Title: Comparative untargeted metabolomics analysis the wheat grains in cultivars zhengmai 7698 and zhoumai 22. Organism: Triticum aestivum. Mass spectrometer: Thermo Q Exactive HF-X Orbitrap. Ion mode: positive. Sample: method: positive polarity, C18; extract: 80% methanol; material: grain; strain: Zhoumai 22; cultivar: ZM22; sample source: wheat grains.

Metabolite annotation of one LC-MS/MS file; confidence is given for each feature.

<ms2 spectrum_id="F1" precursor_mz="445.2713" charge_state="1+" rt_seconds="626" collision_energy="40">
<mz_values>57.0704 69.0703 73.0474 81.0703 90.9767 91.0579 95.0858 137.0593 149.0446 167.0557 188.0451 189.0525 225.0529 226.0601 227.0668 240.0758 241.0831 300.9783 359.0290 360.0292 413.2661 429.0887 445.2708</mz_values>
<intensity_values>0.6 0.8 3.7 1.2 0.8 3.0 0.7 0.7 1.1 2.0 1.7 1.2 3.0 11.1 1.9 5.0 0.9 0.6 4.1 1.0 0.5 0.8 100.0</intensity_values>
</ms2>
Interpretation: Ion C28H38NaO3+, likely [M+Na]+ of C28H38O3; structure open. Confidence 0.94.
Peak formulas, by exact mass: 445.2708 precursor; 240.0758 C13H13NaO3+•; 226.0601 C12H11NaO3+•; 225.0529 C12H10NaO3+; 189.0525 C9H10NaO3+; 188.0451 C9H9NaO3+•; 137.0593 C8H9O2+; 95.0858 C7H11+; 81.0703 C6H9+; 69.0703 C5H9+; 57.0704 C4H9+

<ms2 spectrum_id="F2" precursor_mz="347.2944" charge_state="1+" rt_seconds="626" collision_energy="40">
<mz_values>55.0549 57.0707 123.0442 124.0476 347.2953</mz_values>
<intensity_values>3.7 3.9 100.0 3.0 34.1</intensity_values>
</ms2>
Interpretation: The ion is C23H39O2+. Confidence 0.99.
Peak formulas, by exact mass: 347.2953 precursor; 123.0442 C7H7O2+

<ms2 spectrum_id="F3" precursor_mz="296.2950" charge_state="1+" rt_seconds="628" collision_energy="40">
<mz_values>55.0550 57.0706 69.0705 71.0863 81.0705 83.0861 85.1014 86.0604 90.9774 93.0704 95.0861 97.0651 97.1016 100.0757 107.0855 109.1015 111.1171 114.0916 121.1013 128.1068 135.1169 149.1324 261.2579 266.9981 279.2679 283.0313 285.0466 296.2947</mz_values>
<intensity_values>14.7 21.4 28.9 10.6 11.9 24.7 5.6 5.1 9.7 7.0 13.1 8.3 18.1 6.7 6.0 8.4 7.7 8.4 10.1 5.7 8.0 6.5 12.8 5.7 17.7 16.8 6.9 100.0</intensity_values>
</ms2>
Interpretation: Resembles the [M+H]+ spectrum of FA 18:1 amide (m/z 282.2791); the precursor differs by +CH2. Likely C19H37NO, observed as [M+H]+. Likely change: one more CH2 (methylated form or homolog). The scaffold is a hypothesis.
Peak formulas, by exact mass: 296.2947 precursor; 261.2579 C19H33+ loss of H2O + NH3; 149.1324 C11H17+ loss of C8H21NO; 135.1169 C10H15+ loss of C9H23NO; 128.1068 C7H14NO+ loss of C12H24; 121.1013 C9H13+ loss of C10H25NO; 114.0916 C6H12NO+ loss of C13H26; 111.1171 C8H15+ loss of C11H23NO; 109.1015 C8H13+ loss of C11H25NO; 107.0855 C8H11+ loss of C11H27NO; 100.0757 C5H10NO+ loss of C14H28; 97.1016 C7H13+ loss of C12H25NO; 97.0651 C6H9O+ loss of C13H29N; 95.0861 C7H11+; 93.0704 C7H9+; 86.0604 C4H8NO+; 85.1014 C6H13+; 83.0861 C6H11+; 81.0705 C6H9+; 71.0863 C5H11+; 69.0705 C5H9+; 57.0706 C4H9+; 55.0550 C4H7+

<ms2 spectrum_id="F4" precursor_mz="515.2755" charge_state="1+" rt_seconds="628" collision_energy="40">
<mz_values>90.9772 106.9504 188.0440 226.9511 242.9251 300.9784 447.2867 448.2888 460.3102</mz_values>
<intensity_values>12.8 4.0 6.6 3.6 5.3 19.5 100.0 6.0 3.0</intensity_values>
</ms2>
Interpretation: No confident match or formula.

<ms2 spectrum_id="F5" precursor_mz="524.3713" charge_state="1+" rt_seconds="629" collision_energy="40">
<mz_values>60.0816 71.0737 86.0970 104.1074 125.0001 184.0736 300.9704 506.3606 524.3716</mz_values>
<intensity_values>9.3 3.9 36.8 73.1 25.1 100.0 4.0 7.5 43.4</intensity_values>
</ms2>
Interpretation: Fragments are those of a lysophosphatidylcholine. Mass fits LPC 18:0, C26H54NO7P, as [M+H]+.
Peak formulas, by exact mass: 524.3716 precursor; 506.3606 C26H53NO6P+ loss of H2O; 184.0736 C5H15NO4P+; 125.0001 C2H6O4P+; 104.1074 C5H14NO+; 86.0970 C5H12N+; 60.0816 C3H10N+

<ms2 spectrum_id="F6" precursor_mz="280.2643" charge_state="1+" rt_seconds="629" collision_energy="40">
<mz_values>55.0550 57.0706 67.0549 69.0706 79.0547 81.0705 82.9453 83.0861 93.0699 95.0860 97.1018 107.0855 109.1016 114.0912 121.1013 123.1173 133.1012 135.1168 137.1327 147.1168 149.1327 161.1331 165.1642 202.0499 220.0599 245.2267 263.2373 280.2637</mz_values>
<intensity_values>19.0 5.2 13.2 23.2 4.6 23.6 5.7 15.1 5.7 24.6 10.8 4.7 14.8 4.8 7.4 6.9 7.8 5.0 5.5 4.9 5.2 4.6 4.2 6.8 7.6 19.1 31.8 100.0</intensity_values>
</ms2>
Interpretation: The ion is C18H34NO+. Possibly formed in the source. Confidence 1.00.
Peak formulas, by exact mass: 280.2637 precursor; 263.2373 C18H31O+ loss of NH3; 245.2267 C18H29+ loss of H2O + NH3; 165.1642 C12H21+ loss of C6H13NO; 149.1327 C11H17+ loss of C7H17NO; 147.1168 C11H15+ loss of C7H19NO; 137.1327 C10H17+ loss of C8H17NO; 135.1168 C10H15+ loss of C8H19NO; 133.1012 C10H13+ loss of C8H21NO; 123.1173 C9H15+ loss of C9H19NO; 121.1013 C9H13+ loss of C9H21NO; 114.0912 C6H12NO+ loss of C12H22; 109.1016 C8H13+ loss of C10H21NO; 107.0855 C8H11+ loss of C10H23NO; 97.1018 C7H13+ loss of C11H21NO; 95.0860 C7H11+ loss of C11H23NO; 93.0699 C7H9+ loss of C11H25NO; 83.0861 C6H11+ loss of C12H23NO; 81.0705 C6H9+ loss of C12H25NO; 79.0547 C6H7+; 69.0706 C5H9+; 67.0549 C5H7+; 57.0706 C4H9+; 55.0550 C4H7+

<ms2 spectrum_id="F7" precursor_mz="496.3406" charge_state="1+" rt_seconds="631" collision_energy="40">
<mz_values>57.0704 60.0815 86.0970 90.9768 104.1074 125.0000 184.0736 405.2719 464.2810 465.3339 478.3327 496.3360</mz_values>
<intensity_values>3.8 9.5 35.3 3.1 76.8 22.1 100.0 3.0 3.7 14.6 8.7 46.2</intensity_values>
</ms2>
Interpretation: LPC 16:0, C24H50NO7P, [M+H]+; lysophosphatidylcholine by its class-specific fragments.
Peak formulas, by exact mass: 496.3360 precursor; 184.0736 C5H15NO4P+; 125.0000 C2H6O4P+; 104.1074 C5H14NO+; 86.0970 C5H12N+; 60.0815 C3H10N+

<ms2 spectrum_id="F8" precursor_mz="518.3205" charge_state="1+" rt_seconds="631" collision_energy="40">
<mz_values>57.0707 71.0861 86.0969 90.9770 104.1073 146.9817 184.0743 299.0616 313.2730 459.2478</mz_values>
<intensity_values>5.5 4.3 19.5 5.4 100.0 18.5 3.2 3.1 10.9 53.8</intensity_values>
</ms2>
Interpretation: LPC 16:0, C24H50NO7P, [M+Na]+ (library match).
Peak formulas, by exact mass: 459.2478 C21H41NaO7P+ loss of C3H9N; 146.9817 C2H5NaO4P+; 104.1073 C5H14NO+; 86.0969 C5H12N+

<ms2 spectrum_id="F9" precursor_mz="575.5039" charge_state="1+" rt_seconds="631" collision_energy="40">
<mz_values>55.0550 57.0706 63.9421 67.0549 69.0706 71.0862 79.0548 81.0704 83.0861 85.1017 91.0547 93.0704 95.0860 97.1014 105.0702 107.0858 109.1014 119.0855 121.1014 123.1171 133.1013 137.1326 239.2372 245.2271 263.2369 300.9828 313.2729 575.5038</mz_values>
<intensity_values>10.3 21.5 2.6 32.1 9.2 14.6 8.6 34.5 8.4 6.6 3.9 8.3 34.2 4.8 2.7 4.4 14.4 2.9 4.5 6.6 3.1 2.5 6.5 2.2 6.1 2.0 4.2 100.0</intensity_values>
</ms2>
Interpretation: Ion C37H67O4+, likely [M+H-H2O]+ of C37H68O5; structure open. Confidence 0.95.
Peak formulas, by exact mass: 575.5038 precursor; 263.2369 C18H31O+; 245.2271 C18H29+; 239.2372 C16H31O+; 137.1326 C10H17+; 133.1013 C10H13+; 123.1171 C9H15+; 121.1014 C9H13+; 119.0855 C9H11+; 109.1014 C8H13+; 107.0858 C8H11+; 105.0702 C8H9+; 97.1014 C7H13+; 95.0860 C7H11+; 93.0704 C7H9+; 91.0547 C7H7+; 85.1017 C6H13+; 83.0861 C6H11+; 81.0704 C6H9+; 79.0548 C6H7+; 71.0862 C5H11+; 69.0706 C5H9+; 67.0549 C5H7+; 57.0706 C4H9+; 55.0550 C4H7+

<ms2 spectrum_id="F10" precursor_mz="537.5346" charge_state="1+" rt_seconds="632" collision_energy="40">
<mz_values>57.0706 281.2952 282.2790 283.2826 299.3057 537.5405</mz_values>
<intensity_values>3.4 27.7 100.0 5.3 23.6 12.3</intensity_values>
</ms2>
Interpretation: Ion C34H69N2O2+, likely [M+H]+ of C34H68N2O2; structure open. Class: Fatty Acyls. Confidence 0.97.
Peak formulas, by exact mass: 537.5405 precursor; 299.3057 C18H39N2O+; 282.2790 C18H36NO+; 281.2952 C18H37N2+
Candidates for C34H68N2O2 [M+H]+, with the chance of each: N-[2-(hexadecanoylamino)ethyl]hexadecanamide, CCCCCCCCCCCCCCCC(=O)NCCNC(=O)CCCCCCCCCCCCCCC 0.61; 2-hexyl-N-[2-(2-hexyldecanoylamino)ethyl]decanamide, CCCCCCCCC(CCCCCC)C(=O)NCCNC(=O)C(CCCCCC)CCCCCCCC 0.04; something else 0.35

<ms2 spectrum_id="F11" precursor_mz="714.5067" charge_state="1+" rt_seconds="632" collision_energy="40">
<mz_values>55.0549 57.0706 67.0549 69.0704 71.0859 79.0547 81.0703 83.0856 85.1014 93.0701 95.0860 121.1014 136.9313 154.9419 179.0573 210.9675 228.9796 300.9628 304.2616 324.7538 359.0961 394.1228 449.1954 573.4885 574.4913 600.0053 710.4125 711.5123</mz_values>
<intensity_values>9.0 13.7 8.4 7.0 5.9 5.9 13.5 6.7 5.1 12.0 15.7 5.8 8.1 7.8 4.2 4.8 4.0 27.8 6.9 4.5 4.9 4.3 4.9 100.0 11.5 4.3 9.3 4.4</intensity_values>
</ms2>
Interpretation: Fragments are those of a phosphatidylethanolamine. Mass fits PE 34:3, C39H72NO8P, as [M+H]+.
Peak formulas, by exact mass: 573.4885 C37H65O4+ loss of C2H8NO4P; 121.1014 C9H13+; 95.0860 C7H11+; 93.0701 C7H9+; 85.1014 C6H13+; 83.0856 C6H11+; 81.0703 C6H9+; 79.0547 C6H7+; 71.0859 C5H11+; 69.0704 C5H9+; 67.0549 C5H7+; 57.0706 C4H9+; 55.0549 C4H7+

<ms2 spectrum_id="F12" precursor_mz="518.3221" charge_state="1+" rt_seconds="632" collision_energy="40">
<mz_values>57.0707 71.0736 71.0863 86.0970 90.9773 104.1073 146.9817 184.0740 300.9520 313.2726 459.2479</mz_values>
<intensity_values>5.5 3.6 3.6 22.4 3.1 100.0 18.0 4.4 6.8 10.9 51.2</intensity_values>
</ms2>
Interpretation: C24H50NO7P, seen as [M+Na]+: LPC 16:0.
Peak formulas, by exact mass: 459.2479 C21H41NaO7P+ loss of C3H9N; 146.9817 C2H5NaO4P+; 104.1073 C5H14NO+; 86.0970 C5H12N+; 71.0863 C5H11+; 57.0707 C4H9+
